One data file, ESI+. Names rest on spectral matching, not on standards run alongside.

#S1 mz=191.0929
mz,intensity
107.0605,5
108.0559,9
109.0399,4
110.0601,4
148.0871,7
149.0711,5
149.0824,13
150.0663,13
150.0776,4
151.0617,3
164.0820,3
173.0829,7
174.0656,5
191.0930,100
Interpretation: Composition C9H11N4O+; not identified further. Retention 702 s.
Annotated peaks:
  107.0605: C6H7N2+ loss of C3H4N2O
  108.0559: C5H6N3+ loss of C4H5NO
  109.0399: C5H5N2O+ loss of C4H6N2
  110.0601: C6H8NO+ loss of C3H3N3
  148.0871: C8H10N3+ loss of HNCO
  149.0711: C8H9N2O+ loss of CH2N2
  149.0824: C7H9N4+ loss of C2H2O
  150.0663: C7H8N3O+ loss of C2H3N
  151.0617: C6H7N4O+ loss of C3H4
  164.0820: C8H10N3O+ loss of HCN
  173.0829: C9H9N4+ loss of H2O
  174.0656: C9H8N3O+ loss of NH3
  191.0930: precursor

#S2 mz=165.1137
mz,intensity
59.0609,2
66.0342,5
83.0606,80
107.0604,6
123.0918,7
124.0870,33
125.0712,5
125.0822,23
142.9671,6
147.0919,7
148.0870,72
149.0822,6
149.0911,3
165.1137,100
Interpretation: Composition C8H13N4+; not identified further. Retention 708 s.
Annotated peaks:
  66.0342: C4H4N+ loss of C4H9N3
  83.0606: C4H7N2+ loss of C4H6N2
  107.0604: C6H7N2+ loss of C2H6N2
  123.0918: C7H11N2+ loss of CH2N2
  124.0870: C6H10N3+ loss of C2H3N
  125.0822: C5H9N4+ loss of C3H4
  148.0870: C8H10N3+ loss of NH3
  149.0822: C7H9N4+ loss of CH4
  165.1137: precursor

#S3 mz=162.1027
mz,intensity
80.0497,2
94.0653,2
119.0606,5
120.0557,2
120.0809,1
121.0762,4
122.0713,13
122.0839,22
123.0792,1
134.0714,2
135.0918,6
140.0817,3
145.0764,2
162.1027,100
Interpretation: Composition C9H12N3+; not identified further. Retention 705 s.
Annotated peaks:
  80.0497: C5H6N+ loss of C4H6N2
  94.0653: C6H8N+ loss of C3H4N2
  119.0606: C7H7N2+ loss of C2H5N
  120.0557: C6H6N3+ loss of C3H6
  120.0809: C8H10N+ loss of CH2N2
  121.0762: C7H9N2+ loss of C2H3N
  122.0713: C6H8N3+ loss of C3H4
  122.0839: C7H10N2+•
  134.0714: C7H8N3+ loss of C2H4
  135.0918: C8H11N2+ loss of HCN
  145.0764: C9H9N2+ loss of NH3
  162.1027: precursor

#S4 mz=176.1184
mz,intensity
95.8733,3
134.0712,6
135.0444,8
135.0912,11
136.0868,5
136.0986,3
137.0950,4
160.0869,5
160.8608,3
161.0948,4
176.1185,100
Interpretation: Composition C10H14N3+; not identified further. Retention 527 s.
Annotated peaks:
  134.0712: C7H8N3+ loss of C3H6
  135.0912: C8H11N2+ loss of C2H3N
  136.0868: C7H10N3+ loss of C3H4
  160.0869: C9H10N3+ loss of CH4
  161.0948: C9H11N3+•
  176.1185: precursor

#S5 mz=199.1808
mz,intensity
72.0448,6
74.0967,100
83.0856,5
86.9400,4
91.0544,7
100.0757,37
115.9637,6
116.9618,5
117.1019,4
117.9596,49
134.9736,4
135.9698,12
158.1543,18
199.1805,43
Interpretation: Ion C11H23N2O+, likely [M+H]+ of C11H22N2O; structure open. Likely class: Organic carbonic acids and derivatives. Retention 522 s.
Ranked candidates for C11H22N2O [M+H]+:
  3-cyclohexyl-1,1-diethylurea, CCN(CC)C(=O)NC1CCCCC1, p=0.38
  other, p=0.62
Annotated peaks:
  72.0448: C3H6NO+ loss of C8H17N
  74.0967: C4H12N+ loss of C7H11NO
  83.0856: C6H11+ loss of C5H12N2O
  91.0544: C7H7+ loss of C4H16N2O
  100.0757: C5H10NO+ loss of C6H13N
  117.1019: C5H13N2O+ loss of C6H10
  158.1543: C9H20NO+ loss of C2H3N
  199.1805: precursor

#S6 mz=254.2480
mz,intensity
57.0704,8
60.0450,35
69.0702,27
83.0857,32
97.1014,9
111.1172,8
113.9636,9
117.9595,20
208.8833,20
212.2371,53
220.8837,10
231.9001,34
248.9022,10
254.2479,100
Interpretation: Composition C16H32NO+; not identified further. Retention 713 s.
Ranked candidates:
  N-[(Z)-tetradec-9-enyl]acetamide, CCCCC=CCCCCCCCCNC(C)=O as [M+H]+, p=0.19
  N-(3-hydroxytetradecan-2-yl)acetamide, CCCCCCCCCCCC(O)C(C)NC(C)=O as [M+H-H2O]+, p=0.04
  other, p=0.77
Annotated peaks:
  57.0704: C4H9+ loss of C12H23NO
  60.0450: C2H6NO+ loss of C14H26
  69.0702: C5H9+ loss of C11H23NO
  83.0857: C6H11+ loss of C10H21NO
  97.1014: C7H13+ loss of C9H19NO
  111.1172: C8H15+ loss of C8H17NO
  212.2371: C14H30N+ loss of C2H2O
  254.2479: precursor

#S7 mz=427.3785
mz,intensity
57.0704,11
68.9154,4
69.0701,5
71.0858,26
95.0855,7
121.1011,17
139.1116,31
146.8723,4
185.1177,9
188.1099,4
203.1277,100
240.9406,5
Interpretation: Ion C26H51O4+, likely [M+H]+ of C26H50O4; structure open. Likely class: Fatty Acyls. Retention 581 s.
Ranked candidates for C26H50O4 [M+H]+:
  bis (2ethylhexyl) sebacate, CCCCC(CC)COC(=O)CCCCCCCCC(=O)OCC(CC)CCCC, p=0.30
  Dioctyl sebacate, CCCCCCCCOC(=O)CCCCCCCCC(=O)OCCCCCCCC, p=0.15
  bis(6-methylheptyl) decanedioate, CC(C)CCCCCOC(=O)CCCCCCCCC(=O)OCCCCCC(C)C, p=0.05
  bis(2,2,4-trimethylpentyl) decanedioate, CC(C)CC(C)(C)COC(=O)CCCCCCCCC(=O)OCC(C)(C)CC(C)C, p=0.03
  other, p=0.47
Annotated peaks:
  57.0704: C4H9+
  69.0701: C5H9+
  71.0858: C5H11+
  95.0855: C7H11+
  121.1011: C9H13+
  139.1116: C9H15O+
  185.1177: C10H17O3+
  203.1277: C10H19O4+

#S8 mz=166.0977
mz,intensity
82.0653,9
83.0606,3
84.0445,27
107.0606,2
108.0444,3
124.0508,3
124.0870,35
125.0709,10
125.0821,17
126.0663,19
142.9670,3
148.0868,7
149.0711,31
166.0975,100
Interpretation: Composition C8H12N3O+; not identified further. Retention 703 s.
Annotated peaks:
  82.0653: C5H8N+ loss of C3H4N2O
  83.0606: C4H7N2+ loss of C4H5NO
  84.0445: C4H6NO+ loss of C4H6N2
  107.0606: C6H7N2+ loss of C2H5NO
  108.0444: C6H6NO+ loss of C2H6N2
  124.0508: C5H6N3O+ loss of C3H6
  124.0870: C6H10N3+ loss of C2H2O
  125.0709: C6H9N2O+ loss of C2H3N
  126.0663: C5H8N3O+ loss of C3H4
  148.0868: C8H10N3+ loss of H2O
  149.0711: C8H9N2O+ loss of NH3
  166.0975: precursor

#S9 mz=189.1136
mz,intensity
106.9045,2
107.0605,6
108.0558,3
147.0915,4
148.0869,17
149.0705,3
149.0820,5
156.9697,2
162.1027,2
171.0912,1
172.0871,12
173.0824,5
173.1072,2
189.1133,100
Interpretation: Composition C10H13N4+; not identified further. Retention 709 s.
Annotated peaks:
  107.0605: C6H7N2+ loss of C4H6N2
  108.0558: C5H6N3+ loss of C5H7N
  147.0915: C9H11N2+ loss of CH2N2
  148.0869: C8H10N3+ loss of C2H3N
  149.0820: C7H9N4+ loss of C3H4
  162.1027: C9H12N3+ loss of HCN
  172.0871: C10H10N3+ loss of NH3
  173.0824: C9H9N4+ loss of CH4
  189.1133: precursor

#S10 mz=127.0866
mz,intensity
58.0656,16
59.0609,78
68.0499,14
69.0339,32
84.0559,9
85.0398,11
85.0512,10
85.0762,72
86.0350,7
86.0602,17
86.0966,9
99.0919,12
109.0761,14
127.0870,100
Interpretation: Composition C6H11N2O+; not identified further. Retention 709 s.
Annotated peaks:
  58.0656: C3H8N+ loss of C3H3NO
  59.0609: C2H7N2+ loss of C4H4O
  68.0499: C4H6N+ loss of C2H5NO
  69.0339: C4H5O+ loss of C2H6N2
  85.0398: C3H5N2O+ loss of C3H6
  85.0762: C4H9N2+ loss of C2H2O
  86.0602: C4H8NO+ loss of C2H3N
  99.0919: C5H11N2+ loss of CO
  109.0761: C6H9N2+ loss of H2O
  127.0870: precursor

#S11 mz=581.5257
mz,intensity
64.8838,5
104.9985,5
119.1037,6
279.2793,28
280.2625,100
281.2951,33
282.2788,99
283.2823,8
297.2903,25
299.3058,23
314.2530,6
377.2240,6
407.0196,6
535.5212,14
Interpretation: Best ion formula, uncertain: C35H69N2O4+. Retention 578 s.
Annotated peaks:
  279.2793: C18H35N2+
  280.2625: C18H34NO+
  281.2951: C18H37N2+
  282.2788: C18H36NO+
  297.2903: C18H37N2O+
  299.3058: C18H39N2O+
  535.5212: C34H67N2O2+ loss of CH2O2

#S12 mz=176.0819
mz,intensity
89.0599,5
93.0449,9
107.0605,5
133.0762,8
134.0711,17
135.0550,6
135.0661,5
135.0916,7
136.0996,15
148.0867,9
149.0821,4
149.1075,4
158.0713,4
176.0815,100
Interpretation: Composition C9H10N3O+; not identified further. Retention 704 s.
Annotated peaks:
  93.0449: C5H5N2+ loss of C4H5NO
  107.0605: C6H7N2+ loss of C3H3NO
  133.0762: C8H9N2+ loss of HNCO
  134.0711: C7H8N3+ loss of C2H2O
  135.0550: C7H7N2O+ loss of C2H3N
  148.0867: C8H10N3+ loss of CO
  158.0713: C9H8N3+ loss of H2O
  176.0815: precursor

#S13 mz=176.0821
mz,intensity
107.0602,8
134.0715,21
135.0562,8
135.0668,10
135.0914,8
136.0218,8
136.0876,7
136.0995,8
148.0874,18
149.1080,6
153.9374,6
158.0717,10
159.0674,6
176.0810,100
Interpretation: Composition C9H10N3O+; not identified further. Retention 551 s.
Annotated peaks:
  107.0602: C6H7N2+ loss of C3H3NO
  134.0715: C7H8N3+ loss of C2H2O
  135.0562: C7H7N2O+ loss of C2H3N
  148.0874: C8H10N3+ loss of CO
  158.0717: C9H8N3+ loss of H2O
  176.0810: precursor

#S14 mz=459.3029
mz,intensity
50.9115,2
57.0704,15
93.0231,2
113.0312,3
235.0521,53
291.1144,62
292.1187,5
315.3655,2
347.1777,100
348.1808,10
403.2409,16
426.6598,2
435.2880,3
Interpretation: Ion C28H44O3P+, likely [M+H]+ of C28H43O3P; structure open. Likely class: Benzene and substituted derivatives. Retention 549 s.
Ranked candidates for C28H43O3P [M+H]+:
  bis(2,4-ditert-butylphenyl) hydrogen phosphite, CC(C)(C)c1ccc(OP(O)Oc2ccc(C(C)(C)C)cc2C(C)(C)C)c(C(C)(C)C)c1, p=0.49
  bis(3,5-ditert-butylphenyl) hydrogen phosphite, CC(C)(C)c1cc(OP(O)Oc2cc(C(C)(C)C)cc(C(C)(C)C)c2)cc(C(C)(C)C)c1, p=0.03
  bis(3,4-ditert-butylphenyl) hydrogen phosphite, CC(C)(C)c1ccc(OP(O)Oc2ccc(C(C)(C)C)c(C(C)(C)C)c2)cc1C(C)(C)C, p=0.03
  other, p=0.45
Annotated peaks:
  57.0704: C4H9+
  235.0521: C12H12O3P+
  291.1144: C16H20O3P+ loss of C12H24
  347.1777: C20H28O3P+ loss of C8H16
  403.2409: C24H36O3P+ loss of C4H8

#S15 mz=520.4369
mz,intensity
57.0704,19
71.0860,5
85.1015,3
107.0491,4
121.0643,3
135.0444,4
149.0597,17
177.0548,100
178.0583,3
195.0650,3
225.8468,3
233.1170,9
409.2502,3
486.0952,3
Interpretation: Ion C32H58NO4+, likely [M+NH4]+ of C32H54O4; structure open. Retention 605 s.
Annotated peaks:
  57.0704: C4H9+
  71.0860: C5H11+
  135.0444: C8H7O2+
  149.0597: C9H9O2+
  177.0548: C10H9O3+
  233.1170: C14H17O3+

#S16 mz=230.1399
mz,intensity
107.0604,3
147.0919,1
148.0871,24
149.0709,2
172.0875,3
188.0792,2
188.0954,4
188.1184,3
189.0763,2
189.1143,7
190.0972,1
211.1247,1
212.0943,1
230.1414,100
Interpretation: Ion C12H16N5+, likely [M+H]+ of C12H15N5; structure open. Retention 704 s.
Ranked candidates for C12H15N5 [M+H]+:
  Cc1cc(Nc2cc(C)nc(C)n2)nc(C)n1, p=0.32
  other, p=0.68
Annotated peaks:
  107.0604: C6H7N2+ loss of C6H9N3
  147.0919: C9H11N2+ loss of C3H5N3
  148.0871: C8H10N3+ loss of C4H6N2
  172.0875: C10H10N3+ loss of C2H6N2
  188.1184: C11H14N3+ loss of CH2N2
  189.1143: C10H13N4+ loss of C2H3N
  230.1414: precursor

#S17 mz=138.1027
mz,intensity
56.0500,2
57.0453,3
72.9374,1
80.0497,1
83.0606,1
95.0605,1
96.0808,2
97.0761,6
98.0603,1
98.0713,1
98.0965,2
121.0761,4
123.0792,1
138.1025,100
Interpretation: Composition C7H12N3+; not identified further. Retention 708 s.
Annotated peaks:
  56.0500: C3H6N+ loss of C4H6N2
  57.0453: C2H5N2+ loss of C5H7N
  80.0497: C5H6N+ loss of C2H6N2
  83.0606: C4H7N2+ loss of C3H5N
  95.0605: C5H7N2+ loss of C2H5N
  96.0808: C6H10N+ loss of CH2N2
  97.0761: C5H9N2+ loss of C2H3N
  98.0713: C4H8N3+ loss of C3H4
  98.0965: C6H12N+ loss of CN2
  121.0761: C7H9N2+ loss of NH3
  138.1025: precursor

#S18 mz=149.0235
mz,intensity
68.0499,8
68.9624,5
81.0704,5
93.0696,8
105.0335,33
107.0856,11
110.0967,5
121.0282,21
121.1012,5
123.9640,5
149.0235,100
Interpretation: Composition C8H5O3+; not identified further. Retention 603 s.
Annotated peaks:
  105.0335: C7H5O+ loss of CO2
  121.0282: C7H5O2+ loss of CO
  149.0235: precursor

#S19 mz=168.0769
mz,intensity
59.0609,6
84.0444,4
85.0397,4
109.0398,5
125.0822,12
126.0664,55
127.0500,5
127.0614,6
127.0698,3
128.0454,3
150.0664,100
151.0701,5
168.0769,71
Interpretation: Composition C7H10N3O2+; not identified further. Retention 702 s.
Annotated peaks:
  59.0609: C2H7N2+ loss of C5H3NO2
  109.0398: C5H5N2O+ loss of C2H5NO
  126.0664: C5H8N3O+ loss of C2H2O
  127.0500: C5H7N2O2+ loss of C2H3N
  150.0664: C7H8N3O+ loss of H2O
  168.0769: precursor

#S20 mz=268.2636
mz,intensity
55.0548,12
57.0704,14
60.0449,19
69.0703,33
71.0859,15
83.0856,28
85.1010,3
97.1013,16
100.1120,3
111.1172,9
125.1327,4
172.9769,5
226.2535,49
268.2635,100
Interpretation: Composition C17H34NO+; not identified further. Retention 712 s.
Annotated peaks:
  55.0548: C4H7+
  57.0704: C4H9+
  60.0449: C2H6NO+
  69.0703: C5H9+ loss of C12H25NO
  71.0859: C5H11+ loss of C12H23NO
  83.0856: C6H11+ loss of C11H23NO
  85.1010: C6H13+ loss of C11H21NO
  97.1013: C7H13+ loss of C10H21NO
  100.1120: C6H14N+ loss of C11H20O
  111.1172: C8H15+ loss of C9H19NO
  125.1327: C9H17+ loss of C8H17NO
  226.2535: C15H32N+ loss of C2H2O
  268.2635: precursor

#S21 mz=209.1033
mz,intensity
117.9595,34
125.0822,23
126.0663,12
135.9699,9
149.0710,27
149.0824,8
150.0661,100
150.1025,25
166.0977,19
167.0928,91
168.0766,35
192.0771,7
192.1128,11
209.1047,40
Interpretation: Composition C9H13N4O2+; not identified further. Retention 704 s.
Annotated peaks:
  125.0822: C5H9N4+ loss of C4H4O2
  126.0663: C5H8N3O+ loss of C4H5NO
  149.0710: C8H9N2O+ loss of CH4N2O
  149.0824: C7H9N4+ loss of C2H4O2
  150.0661: C7H8N3O+ loss of C2H5NO
  150.1025: C8H12N3+ loss of CHNO2
  166.0977: C8H12N3O+ loss of HNCO
  167.0928: C7H11N4O+ loss of C2H2O
  168.0766: C7H10N3O2+ loss of C2H3N
  192.0771: C9H10N3O2+ loss of NH3
  209.1047: precursor

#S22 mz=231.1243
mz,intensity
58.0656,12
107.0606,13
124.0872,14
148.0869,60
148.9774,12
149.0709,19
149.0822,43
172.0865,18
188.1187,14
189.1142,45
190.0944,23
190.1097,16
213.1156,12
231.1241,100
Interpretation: Composition C12H15N4O+; not identified further. Retention 707 s.
Annotated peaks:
  58.0656: C3H8N+ loss of C9H7N3O
  107.0606: C6H7N2+ loss of C6H8N2O
  124.0872: C6H10N3+ loss of C6H5NO
  148.0869: C8H10N3+ loss of C4H5NO
  149.0709: C8H9N2O+ loss of C4H6N2
  149.0822: C7H9N4+ loss of C5H6O
  172.0865: C10H10N3+ loss of C2H5NO
  188.1187: C11H14N3+ loss of HNCO
  189.1142: C10H13N4+ loss of C2H2O
  190.1097: C11H14N2O+•
  231.1241: precursor

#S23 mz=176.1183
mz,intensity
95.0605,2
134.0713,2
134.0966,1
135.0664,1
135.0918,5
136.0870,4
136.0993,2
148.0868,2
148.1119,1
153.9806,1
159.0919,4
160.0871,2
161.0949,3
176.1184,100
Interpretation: Composition C10H14N3+; not identified further. Retention 708 s.
Annotated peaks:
  95.0605: C5H7N2+ loss of C5H7N
  134.0713: C7H8N3+ loss of C3H6
  134.0966: C9H12N+ loss of CH2N2
  135.0918: C8H11N2+ loss of C2H3N
  136.0870: C7H10N3+ loss of C3H4
  136.0993: C8H12N2+•
  148.0868: C8H10N3+ loss of C2H4
  159.0919: C10H11N2+ loss of NH3
  160.0871: C9H10N3+ loss of CH4
  161.0949: C9H11N3+•
  176.1184: precursor

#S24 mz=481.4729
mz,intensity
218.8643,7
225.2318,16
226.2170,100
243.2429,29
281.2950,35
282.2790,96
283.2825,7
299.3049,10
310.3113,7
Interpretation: Ion C30H61N2O2+, likely [M+H]+ of C30H60N2O2; structure open. Retention 586 s.
Ranked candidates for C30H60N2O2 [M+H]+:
  CCCCCCCCCCCCCCCC(=O)NCCNC(=O)CCCCCCCCCCC (in silico), p=0.18
  other, p=0.82
Annotated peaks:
  225.2318: C14H29N2+
  226.2170: C14H28NO+
  243.2429: C14H31N2O+
  281.2950: C18H37N2+
  282.2790: C18H36NO+ loss of C12H25NO
  299.3049: C18H39N2O+ loss of C12H22O
  310.3113: C20H40NO+ loss of C10H21NO

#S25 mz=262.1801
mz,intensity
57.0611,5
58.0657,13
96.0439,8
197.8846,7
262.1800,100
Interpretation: Composition C16H24NO2+; not identified further. Retention 514 s.
Ranked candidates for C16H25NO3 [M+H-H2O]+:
  Axomadol, COc1cccc(C2(O)CC(O)CCC2CN(C)C)c1, p=0.28
  other, p=0.72
Annotated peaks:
  58.0657: C3H8N+
  96.0439: C5H6NO+ loss of C11H18O
  262.1800: precursor

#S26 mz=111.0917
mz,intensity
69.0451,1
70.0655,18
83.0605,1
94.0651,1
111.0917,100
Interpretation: Composition C6H11N2+; not identified further. Retention 707 s.
Annotated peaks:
  69.0451: C3H5N2+ loss of C3H6
  70.0655: C4H8N+ loss of C2H3N
  83.0605: C4H7N2+ loss of C2H4
  111.0917: precursor

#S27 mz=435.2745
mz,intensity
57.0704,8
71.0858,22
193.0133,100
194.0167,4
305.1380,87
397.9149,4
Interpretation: Ion C25H39O6+, likely [M+H]+ of C25H38O6; structure open. Likely class: Benzene and substituted derivatives. Retention 611 s.
Ranked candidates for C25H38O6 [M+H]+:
  2,5-bis(2-ethylhexoxycarbonyl)benzoic acid, CCCCC(CC)COC(=O)c1ccc(C(=O)OCC(CC)CCCC)c(C(=O)O)c1, p=0.10
  2,4-Di-(2-ethylhexyl) trimellitate, CCCCC(CC)COC(=O)c1ccc(C(=O)O)c(C(=O)OCC(CC)CCCC)c1, p=0.06
  3,4-bis(2-ethylhexoxycarbonyl)benzoic acid, CCCCC(CC)COC(=O)c1ccc(C(=O)O)cc1C(=O)OCC(CC)CCCC, p=0.06
  2,5-bis(octoxycarbonyl)benzoic acid, CCCCCCCCOC(=O)c1ccc(C(=O)OCCCCCCCC)c(C(=O)O)c1, p=0.04
  other, p=0.74
Annotated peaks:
  57.0704: C4H9+
  71.0858: C5H11+
  193.0133: C9H5O5+
  305.1380: C17H21O5+ loss of C8H18O

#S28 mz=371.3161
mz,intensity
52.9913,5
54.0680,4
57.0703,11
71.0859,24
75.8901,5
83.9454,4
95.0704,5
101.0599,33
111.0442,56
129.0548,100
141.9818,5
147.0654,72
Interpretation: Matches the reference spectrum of Di(2-ethylhexyl) adipate. Formula C22H42O4, ion [M+H]+, structure C(C)C(CCCC)COC(=O)CCCCC(=O)OCC(CC)CCCC. Compound class: Fatty Acyls. Retention 543 s.
Annotated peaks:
  57.0703: C4H9+
  71.0859: C5H11+
  101.0599: C5H9O2+
  111.0442: C6H7O2+
  129.0548: C6H9O3+
  147.0654: C6H11O4+

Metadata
Mass spectrometer: Q Exactive
Run type: standard
Method: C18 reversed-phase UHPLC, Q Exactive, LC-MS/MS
Material: Sigma chemical standard mixture
Data set: ONR - Primary - Standards
Accession: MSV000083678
